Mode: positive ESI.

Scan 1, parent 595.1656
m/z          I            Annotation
325.070      93           C18H13O6+
337.071      35           C19H13O6+
355.080      35           C19H15O7+
379.081      88
409.091      69
421.090      37
427.104      52           C22H19O9+
439.101      46
457.113      100          C23H21O10+
481.112      43           C25H21O10+
Assignment: Neutral formula C27H30O15 ([M+H]+); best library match Vicenin 2, SMILES O=c1cc(-c2ccc(O)cc2)oc2c(C3OC(CO)C(O)C(O)C3O)c(O)c(C3OC(CO)C(O)C(O)C3O)c(O)c12. (Flavonoids). Retention time: 197 s.

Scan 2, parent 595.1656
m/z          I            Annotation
325.070      76           C18H13O6+
337.070      35           C19H13O6+
379.081      72
391.079      32
409.091      71
421.092      46
427.102      66           C22H19O9+
439.103      40
457.113      100          C23H21O10+
481.113      48           C25H21O10+
Assignment: Level 2: Vicenin 2 | C27H30O15 | [M+H]+ | O=c1cc(-c2ccc(O)cc2)oc2c(C3OC(CO)C(O)C(O)C3O)c(O)c(C3OC(CO)C(O)C(O)C3O)c(O)c12. Class: Flavonoids. Retention time: 198 s.

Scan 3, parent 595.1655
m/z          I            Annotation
325.070      70           C18H13O6+
337.070      40           C19H13O6+
355.081      34           C19H15O7+
379.080      89
409.092      71
421.092      40
427.102      64           C22H19O9+
439.102      42
457.113      100          C23H21O10+
481.114      40           C25H21O10+
Assignment: Level 2: Vicenin 2 | C27H30O15 | [M+H]+ | O=c1cc(-c2ccc(O)cc2)oc2c(C3OC(CO)C(O)C(O)C3O)c(O)c(C3OC(CO)C(O)C(O)C3O)c(O)c12. Compound class: Flavonoids. Retention time: 199 s.

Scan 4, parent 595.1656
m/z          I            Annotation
325.071      73           C18H13O6+
355.082      33           C19H15O7+
379.081      66
391.081      32
409.092      69
421.092      31
427.102      49           C22H19O9+
439.102      50
457.112      100          C23H21O10+
481.111      45           C25H21O10+
Assignment: Neutral formula C27H30O15 ([M+H]+); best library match Vicenin 2, SMILES O=c1cc(-c2ccc(O)cc2)oc2c(C3OC(CO)C(O)C(O)C3O)c(O)c(C3OC(CO)C(O)C(O)C3O)c(O)c12. Class: Phenylpropanoids and polyketides / Flavonoids. Retention time: 196 s.

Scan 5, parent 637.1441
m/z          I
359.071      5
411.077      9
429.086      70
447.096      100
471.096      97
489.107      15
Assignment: Unassigned. Retention time: 199 s.

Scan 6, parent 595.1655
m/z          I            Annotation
325.070      80           C18H13O6+
337.070      38           C19H13O6+
379.081      80
403.082      36
409.092      85
421.091      42
427.103      65           C22H19O9+
439.102      48
457.113      100          C23H21O10+
481.112      52           C25H21O10+
Assignment: Level 2: Vicenin 2 | C27H30O15 | [M+H]+ | O=c1cc(-c2ccc(O)cc2)oc2c(C3OC(CO)C(O)C(O)C3O)c(O)c(C3OC(CO)C(O)C(O)C3O)c(O)c12. Class: Phenylpropanoids and polyketides / Flavonoids. Retention time: 200 s.

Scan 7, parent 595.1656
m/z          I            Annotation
325.070      88           C18H13O6+
337.070      41           C19H13O6+
379.081      90
403.080      41
409.092      75
421.092      40
427.102      67           C22H19O9+
439.102      59
457.113      100          C23H21O10+
481.113      44           C25H21O10+
Assignment: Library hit: Vicenin 2; C27H30O15; [M+H]+; O=c1cc(-c2ccc(O)cc2)oc2c(C3OC(CO)C(O)C(O)C3O)c(O)c(C3OC(CO)C(O)C(O)C3O)c(O)c12. Compound class: Phenylpropanoids and polyketides > Flavonoids. Retention time: 201 s.

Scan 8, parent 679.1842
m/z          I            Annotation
53.901       5
75.074       5
90.924       5
331.099      29
344.050      7            C15H13NaO8+•
353.062      36
370.433      7
371.075      24
661.174      41           C29H34NaO16+
679.185      100          C29H36NaO17+ precursor
Assignment: C29H36NaO17+; most likely C29H36O17 as [M+Na]+. No structure assigned. Retention time: 202 s.

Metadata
Sample origin: Calathea
Instrument: Orbitrap Fusion
Sample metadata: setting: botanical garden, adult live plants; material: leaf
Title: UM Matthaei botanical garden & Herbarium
